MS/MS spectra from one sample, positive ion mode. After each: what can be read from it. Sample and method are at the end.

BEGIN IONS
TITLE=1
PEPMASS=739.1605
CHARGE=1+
80.919 46
109.864 47
174.969 107 C2HF2O7+
186.969 81 C3HF2O7+
198.969 231 C4HF2O7+
210.969 132 C5HF2O7+
228.979 51 C5H3F2O8+
234.990 90
277.001 999
278.005 95
295.010 61
337.022 162
397.043 210
397.131 80
398.990 45
454.733 51
477.851 44
529.095 56
END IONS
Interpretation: Level 4: C23H32F2N4O21 | [M+H]+. Retention 0.4 min.

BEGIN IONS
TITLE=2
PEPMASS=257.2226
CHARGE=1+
57.070 64 C4H9+
81.070 87 C6H9+
83.086 67 C6H11+
95.085 137 C7H11+
104.107 89 C5H14NO+
106.065 197 C7H8N+
107.086 72 C8H11+
120.987 79
121.101 125 C9H13+
135.117 99 C10H15+
159.111 66
177.164 120 C13H21+ (CH8N2O2 lost)
186.139 65
188.204 71
194.190 220 C13H24N+ (CH5NO2 lost)
211.059 68
240.196 999 C14H26NO2+ (NH3 lost)
241.199 247
END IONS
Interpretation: The ion is C14H29N2O2+. (p = 0.97). Retention 3.5 min.
Chance of each structure: tetradecanediamide, NC(=O)CCCCCCCCCCCCC(N)=O as [M+H]+ 0.23; 13-cyanotridecanoic acid, N#CCCCCCCCCCCCCC(=O)O as [M+NH4]+ 0.05; not listed 0.72

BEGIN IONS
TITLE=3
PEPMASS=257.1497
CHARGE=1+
55.055 114 C4H7+
66.948 35
83.061 132 C4H7N2+
83.086 136 C6H11+
84.045 305 C4H6NO+
101.071 250 C4H9N2O+
102.055 47 C4H8NO2+
104.107 211 C5H14NO+
111.080 985 C7H11O+
112.084 71
128.107 218 C7H14NO+
129.066 387 C5H9N2O2+
130.050 999 C5H8NO3+
140.068 85
147.076 523 C5H11N2O3+
148.080 41
END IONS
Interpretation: The ion is C12H21N2O4+. (p = 1.00). Retention 1.2 min.

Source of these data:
Sample origin: Homo sapiens
Mass spectrometer: Q Exactive
Material: human milk
